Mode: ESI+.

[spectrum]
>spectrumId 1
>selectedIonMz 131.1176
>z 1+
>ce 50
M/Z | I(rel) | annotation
46.0287 | 266 | CH4NO+ loss of C5H11N
57.0336 | 136 | C3H5O+ loss of C3H10N2
58.0289 | 337 | C2H4NO+ loss of C4H11N
59.9390 | 79 | 
60.0557 | 80 | 
69.0698 | 618 | C5H9+ loss of CH6N2O
72.0808 | 194 | C4H10N+ loss of C2H5NO
85.0478 | 198 | 
85.0842 | 284 | 
86.0964 | 999 | C5H12N+ loss of CH3NO
103.0545 | 189 | 
114.0917 | 399 | C6H12NO+ loss of NH3
131.1180 | 255 | C6H15N2O+ (precursor)
Ion C6H15N2O+, likely [M+H]+ of C6H14N2O; structure open. Likely class: Carboxylic acids and derivatives. Eluted at 0.1 min.
Chance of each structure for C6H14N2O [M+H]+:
  0.45 N-(5-aminopentyl)formamide, NCCCCCNC=O
  0.55 other

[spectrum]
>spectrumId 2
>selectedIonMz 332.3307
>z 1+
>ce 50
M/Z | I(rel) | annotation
58.0650 | 374 | C3H8N+
91.0541 | 999 | C7H7+
240.2684 | 216 | C16H34N+ loss of C7H8
332.3307 | 350 | C23H42N+ (precursor)
[M]+ of C23H42N: Benzyl-dimethyl-tetradecylammonium, CCCCCCCCCCCCCC[N+](C)(C)Cc1ccccc1, or an isomer much like it. Likely class: Benzene and substituted derivatives. Eluted at 0.1 min.
Chance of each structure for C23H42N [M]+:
  0.96 Benzyl-dimethyl-tetradecylammonium, CCCCCCCCCCCCCC[N+](C)(C)Cc1ccccc1
  0.04 other

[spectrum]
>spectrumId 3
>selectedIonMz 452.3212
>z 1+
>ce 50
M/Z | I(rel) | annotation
56.0437 | 222 | 
83.0490 | 272 | C5H7O+
89.0599 | 999 | C4H9O2+
101.1204 | 230 | 
111.0446 | 347 | C6H7O2+
145.1217 | 244 | C8H17O2+
149.8110 | 226 | 
155.0707 | 515 | C8H11O3+
173.0811 | 267 | C8H13O4+
Composition C22H46NO8+; not identified further. Eluted at 0.1 min.

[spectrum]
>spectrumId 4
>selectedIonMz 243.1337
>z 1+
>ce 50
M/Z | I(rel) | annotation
70.0650 | 395 | C4H8N+
84.0444 | 305 | C4H6NO+
84.0806 | 501 | C5H10N+
86.0965 | 341 | C5H12N+
98.0600 | 837 | C5H8NO+
98.0963 | 999 | C6H12N+
115.8719 | 82 | 
126.0547 | 222 | C6H8NO2+
Composition C11H19N2O4+; not identified further. Eluted at 0.1 min.

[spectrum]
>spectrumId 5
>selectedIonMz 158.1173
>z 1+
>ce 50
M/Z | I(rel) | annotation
44.0495 | 77 | C2H6N+
56.0495 | 185 | C3H6N+
70.0653 | 128 | C4H8N+ loss of C4H8O2
84.0444 | 109 | C4H6NO+ loss of C4H10O
86.0965 | 85 | C5H12N+ loss of C3H4O2
94.0179 | 82 | 
102.0550 | 90 | C4H8NO2+ loss of C4H8
112.0760 | 136 | C6H10NO+ loss of C2H6O
112.1120 | 999 | C7H14N+ loss of CH2O2
158.1177 | 334 | C8H16NO2+ (precursor)
Ion C8H16NO2+, likely [M+H]+ of C8H15NO2; structure open. Likely class: Carboxylic acids and derivatives. Eluted at 0.1 min.
Chance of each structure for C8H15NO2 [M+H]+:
  0.15 2-(ethenylamino)-4-methylpentanoic acid, C=CNC(CC(C)C)C(=O)O
  0.09 2-methyl-4-(2-methylpropyl)-1,3-oxazolidin-5-one, CC(C)CC1NC(C)OC1=O
  0.06 2-(pentylideneamino)propanoic acid, CCCCC=NC(C)C(=O)O
  0.05 C=CNC(C(=O)O)C(C)CC (in silico)
  0.65 other

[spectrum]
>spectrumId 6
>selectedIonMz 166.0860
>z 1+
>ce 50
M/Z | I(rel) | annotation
93.0696 | 32 | C7H9+ loss of C2H3NO2
103.0541 | 168 | C8H7+ loss of CH5NO2
120.0806 | 999 | C8H10N+ loss of CH2O2
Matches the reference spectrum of Phenylalanine. Formula C9H11NO2, ion [M+H]+, structure NC(Cc1ccccc1)C(=O)O. Compound class: Organic acids and derivatives / Carboxylic acids and derivatives. Eluted at 0.1 min.

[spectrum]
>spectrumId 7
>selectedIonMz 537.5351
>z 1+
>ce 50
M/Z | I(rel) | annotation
85.1016 | 41 | C6H13+
281.2947 | 103 | C18H37N2+
282.2790 | 999 | C18H36NO+
292.3361 | 46 | 
Composition C34H69N2O2+; not identified further. Eluted at 0.1 min.
Chance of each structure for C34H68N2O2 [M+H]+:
  0.28 N-[2-(hexadecanoylamino)ethyl]hexadecanamide, CCCCCCCCCCCCCCCC(=O)NCCNC(=O)CCCCCCCCCCCCCCC
  0.04 2-hexyl-N-[2-(2-hexyldecanoylamino)ethyl]decanamide, CCCCCCCCC(CCCCCC)C(=O)NCCNC(=O)C(CCCCCC)CCCCCCCC
  0.68 other

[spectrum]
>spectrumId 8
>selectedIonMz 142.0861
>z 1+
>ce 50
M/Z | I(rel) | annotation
70.0650 | 999 | C4H8N+ loss of C3H4O2
96.0807 | 415 | C6H10N+ loss of CH2O2
114.0914 | 125 | C6H12NO+ loss of CO
142.0862 | 691 | C7H12NO2+ (precursor)
Composition C7H12NO2+; not identified further. Eluted at 0.2 min.
Chance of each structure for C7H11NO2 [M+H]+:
  0.14 CC1OC(=O)C2CCCN12
  0.86 other

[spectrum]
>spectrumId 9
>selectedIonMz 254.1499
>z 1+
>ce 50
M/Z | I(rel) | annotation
70.0650 | 707 | C4H8N+
84.0807 | 442 | C5H10N+
98.0597 | 183 | C5H8NO+
112.0756 | 387 | C6H10NO+
125.0711 | 863 | C6H9N2O+
195.1132 | 296 | C10H15N2O2+ loss of C2H5NO
209.1284 | 999 | C11H17N2O2+ loss of CH3NO
226.1553 | 208 | C11H20N3O2+ loss of CO
Composition C12H20N3O3+; not identified further. Likely class: Carboxylic acids and derivatives. Eluted at 0.2 min.

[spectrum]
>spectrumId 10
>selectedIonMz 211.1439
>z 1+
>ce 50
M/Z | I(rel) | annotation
54.9961 | 46 | 
70.0650 | 879 | C4H8N+
72.0809 | 110 | C4H10N+
79.9398 | 50 | 
83.0600 | 55 | C4H7N2+
84.0441 | 97 | C4H6NO+
84.0810 | 48 | C5H10N+
86.0963 | 235 | C5H12N+
98.0600 | 999 | C5H8NO+
111.0556 | 164 | C5H7N2O+
126.0546 | 126 | C6H8NO2+ loss of C5H11N
135.0762 | 44 | 
183.1496 | 62 | C10H19N2O+ loss of CO
211.1449 | 186 | C11H19N2O2+ (precursor)
Composition C11H19N2O2+; not identified further. Likely class: Carboxylic acids and derivatives. Eluted at 0.1 min.

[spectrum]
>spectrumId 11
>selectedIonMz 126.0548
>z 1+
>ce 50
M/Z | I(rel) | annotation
44.9254 | 144 | 
70.0651 | 482 | C4H8N+ loss of C2O2
98.0603 | 256 | C5H8NO+ loss of CO
126.0550 | 999 | C6H8NO2+ (precursor)
Composition C6H8NO2+; not identified further. Eluted at 0.1 min.

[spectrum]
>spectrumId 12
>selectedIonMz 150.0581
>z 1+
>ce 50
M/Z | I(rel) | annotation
48.8968 | 37 | 
56.0494 | 999 | C3H6N+ loss of C2H6O2S
61.0106 | 739 | C2H5S+ loss of C3H7NO2
74.0236 | 63 | C2H4NO2+ loss of C3H8S
74.0599 | 65 | C3H8NO+ loss of C2H4OS
80.9085 | 31 | 
87.0262 | 113 | C4H7S+ loss of CH5NO2
102.0552 | 91 | C4H8NO2+ loss of CH4S
104.0527 | 428 | C4H10NS+ loss of CH2O2
112.1277 | 35 | 
127.1655 | 35 | 
133.0317 | 201 | C5H9O2S+ loss of NH3
Neutral formula C5H11NO2S ([M+H]+); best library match Methionine, SMILES CSCCC(N)C(=O)O. Compound class: Carboxylic acids and derivatives. Eluted at 0.1 min.

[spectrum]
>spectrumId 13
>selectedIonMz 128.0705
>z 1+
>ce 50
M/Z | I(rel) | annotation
55.0543 | 335 | C4H7+ loss of C2H3NO2
70.0653 | 251 | C4H8N+ loss of C2H2O2
73.0526 | 89 | 
82.0650 | 999 | C5H8N+ loss of CH2O2
86.0603 | 91 | C4H8NO+ loss of C2H2O
100.0756 | 413 | C5H10NO+ loss of CO
128.0708 | 545 | C6H10NO2+ (precursor)
Composition C6H10NO2+; not identified further. Eluted at 0.2 min.

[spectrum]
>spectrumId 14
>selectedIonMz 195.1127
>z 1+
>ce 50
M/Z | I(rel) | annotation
70.0650 | 999 | C4H8N+
81.8693 | 80 | 
84.0445 | 98 | C4H6NO+
98.0599 | 484 | C5H8NO+ loss of C5H7NO
125.0708 | 103 | C6H9N2O+ loss of C4H6O
195.1124 | 524 | C10H15N2O2+ (precursor)
Composition C10H15N2O2+; not identified further. Eluted at 0.2 min.

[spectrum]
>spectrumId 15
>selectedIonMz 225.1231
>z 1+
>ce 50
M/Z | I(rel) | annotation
59.9251 | 215 | 
69.0697 | 369 | C5H9+
70.0652 | 380 | C4H8N+
70.9430 | 226 | 
74.9015 | 211 | 
84.0445 | 819 | C4H6NO+
86.0966 | 999 | C5H12N+
88.9583 | 231 | 
98.0602 | 769 | C5H8NO+
111.0556 | 762 | C5H7N2O+
197.1278 | 391 | C10H17N2O2+ loss of CO
225.1228 | 435 | C11H17N2O3+ (precursor)
Composition C11H17N2O3+; not identified further. Eluted at 0.1 min.

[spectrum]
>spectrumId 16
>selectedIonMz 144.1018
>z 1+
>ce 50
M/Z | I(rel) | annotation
55.0542 | 85 | C4H7+ loss of C3H7NO2
70.0650 | 511 | C4H8N+ loss of C3H6O2
81.0707 | 45 | C6H9+ loss of CH5NO2
97.9170 | 42 | 
98.0599 | 582 | C5H8NO+ loss of C2H6O
98.0963 | 999 | C6H12N+ loss of CH2O2
144.1018 | 270 | C7H14NO2+ (precursor)
Composition C7H14NO2+; not identified further. Eluted at 0.2 min.

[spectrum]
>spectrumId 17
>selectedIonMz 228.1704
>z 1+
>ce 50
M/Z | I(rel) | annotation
70.0651 | 367 | C4H8N+
72.0807 | 407 | C4H10N+
82.0653 | 243 | C5H8N+
84.0807 | 999 | C5H10N+
99.0556 | 505 | C4H7N2O+
99.0919 | 280 | C5H11N2+
112.0759 | 456 | C6H10NO+
127.0516 | 244 | 
127.0864 | 539 | C6H11N2O+
183.1124 | 409 | C9H15N2O2+ loss of C2H7N
183.1501 | 200 | 
211.1451 | 957 | 
Composition C11H22N3O2+; not identified further. Eluted at 0.2 min.

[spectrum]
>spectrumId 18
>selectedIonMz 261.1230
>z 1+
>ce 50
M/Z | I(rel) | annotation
70.0652 | 999 | C4H8N+
86.0966 | 353 | C5H12N+
98.0603 | 547 | C5H8NO+
107.0494 | 578 | C7H7O+
111.0938 | 320 | 
120.0808 | 515 | C8H10N+
136.0749 | 803 | C8H10NO+
[M+H]+ of C14H16N2O3: cyclo(tyrosyl-prolyl), O=C1NC(Cc2ccc(O)cc2)C(=O)N2CCCC12, or an isomer much like it. Likely class: Carboxylic acids and derivatives. Eluted at 0.1 min.
Chance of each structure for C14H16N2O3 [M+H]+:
  0.43 cyclo(tyrosyl-prolyl), O=C1NC(Cc2ccc(O)cc2)C(=O)N2CCCC12
  0.57 other

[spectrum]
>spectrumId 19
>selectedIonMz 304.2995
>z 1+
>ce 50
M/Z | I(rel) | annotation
58.0650 | 392 | C3H8N+
91.0541 | 999 | C7H7+
212.2372 | 238 | C14H30N+ loss of C7H8
304.2998 | 387 | C21H38N+ (precursor)
[M]+ of C21H38N: Benzododecinium, CCCCCCCCCCCC[N+](C)(C)Cc1ccccc1, or an isomer much like it. Likely class: Benzene and substituted derivatives. Eluted at 0.1 min.
Chance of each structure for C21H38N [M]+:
  0.97 Benzododecinium, CCCCCCCCCCCC[N+](C)(C)Cc1ccccc1
  0.03 other

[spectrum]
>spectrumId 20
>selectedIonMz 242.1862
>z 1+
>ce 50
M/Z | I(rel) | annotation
71.0242 | 146 | C2H3N2O+
84.0806 | 939 | C5H10N+
85.0396 | 354 | C3H5N2O+
86.0964 | 743 | C5H12N+
113.1077 | 263 | C6H13N2+
141.1026 | 464 | C7H13N2O+
197.1653 | 371 | C11H21N2O+ loss of CH3NO
225.1598 | 999 | C12H21N2O2+ loss of NH3
242.1869 | 267 | C12H24N3O2+ (precursor)
Composition C12H24N3O2+; not identified further. Eluted at 0.2 min.

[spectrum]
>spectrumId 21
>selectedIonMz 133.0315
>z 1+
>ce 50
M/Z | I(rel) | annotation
44.9793 | 354 | CHS+ loss of C4H8O2
46.9948 | 60 | CH3S+ loss of C4H6O2
57.0335 | 142 | C3H5O+ loss of C2H4OS
58.0368 | 76 | 
58.9951 | 108 | C2H3S+ loss of C3H6O2
59.0004 | 61 | 
61.0106 | 996 | C2H5S+ loss of C3H4O2
85.0108 | 61 | C4H5S+ loss of CH4O2
85.0282 | 92 | C4H5O2+ loss of CH4S
87.0262 | 999 | C4H7S+ loss of CH2O2
87.0998 | 295 | 
105.0004 | 61 | C3H5O2S+ loss of C2H4
133.0316 | 356 | C5H9O2S+ (precursor)
Composition C5H9O2S+; not identified further. Eluted at 0.1 min.

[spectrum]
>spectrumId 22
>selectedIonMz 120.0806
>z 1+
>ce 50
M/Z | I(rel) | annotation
56.0494 | 276 | C3H6N+ loss of C5H4
57.0334 | 25 | 
74.0599 | 317 | 
77.0386 | 33 | C6H5+ loss of C2H5N
91.0544 | 50 | C7H7+ loss of CH3N
93.0696 | 105 | C7H9+ loss of HCN
102.0547 | 65 | 
103.0541 | 489 | C8H7+ loss of NH3
105.0442 | 15 | 
120.0806 | 999 | C8H10N+ (precursor)
Composition C8H10N+; not identified further. Possibly formed in the source. Eluted at 0.1 min.

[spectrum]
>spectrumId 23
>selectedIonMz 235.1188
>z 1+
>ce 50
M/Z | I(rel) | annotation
63.9889 | 71 | 
70.0651 | 329 | C4H8N+
82.0527 | 200 | 
110.0713 | 999 | C5H8N3+
162.1025 | 172 | C9H12N3+ loss of C2H3NO2
177.8260 | 63 | 
207.1239 | 103 | C10H15N4O+ loss of CO
235.1189 | 653 | C11H15N4O2+ (precursor)
Neutral formula C11H14N4O2 ([M+H]+); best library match Cyclo(his-pro), SMILES O=C1NC(Cc2cnc[nH]2)C(=O)N2CCCC12. Class: Carboxylic acids and derivatives. Eluted at 0.1 min.

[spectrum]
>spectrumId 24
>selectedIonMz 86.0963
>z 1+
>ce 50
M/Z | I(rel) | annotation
41.0385 | 153 | C3H5+ loss of C2H7N
42.0337 | 31 | C2H4N+ loss of C3H8
43.0541 | 150 | C3H7+ loss of C2H5N
44.0494 | 539 | C2H6N+ loss of C3H6
57.0574 | 26 | 
69.0334 | 23 | 
69.0698 | 174 | C5H9+ loss of NH3
86.0963 | 999 | C5H12N+ (precursor)
Composition C5H12N+; not identified further. Possibly formed in the source. Eluted at 0.1 min.

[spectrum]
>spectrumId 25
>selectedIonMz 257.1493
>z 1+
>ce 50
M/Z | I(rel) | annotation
70.0650 | 447 | C4H8N+
98.0600 | 768 | C5H8NO+
98.0964 | 999 | C6H12N+
126.0552 | 208 | C6H8NO2+
140.8920 | 41 | 
212.1469 | 41 | 
Ion C12H21N2O4+, likely [M+H]+ of C12H20N2O4; structure open. Likely class: Carboxylic acids and derivatives. Eluted at 0.1 min.
Chance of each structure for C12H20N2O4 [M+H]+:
  0.10 CCC(C)C(NC(=O)CN1CCCC1=O)C(=O)O
  0.06 CC(C)CC(NC(=O)C1CCCN1C=O)C(=O)O (in silico)
  0.05 CCC(C)C(NC(=O)C1CCCN1C=O)C(=O)O (in silico)
  0.03 CC(C)CC(NC(=O)CN1CCCC1=O)C(=O)O
  0.76 other

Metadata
Organism or sample type: Escherichia coli
Instrument: Thermo Orbitrap Exploris 240
Sample metadata: strain: clinical isolate; dose: 4x MIC; material: culture supernatant; time: 0 h
Project: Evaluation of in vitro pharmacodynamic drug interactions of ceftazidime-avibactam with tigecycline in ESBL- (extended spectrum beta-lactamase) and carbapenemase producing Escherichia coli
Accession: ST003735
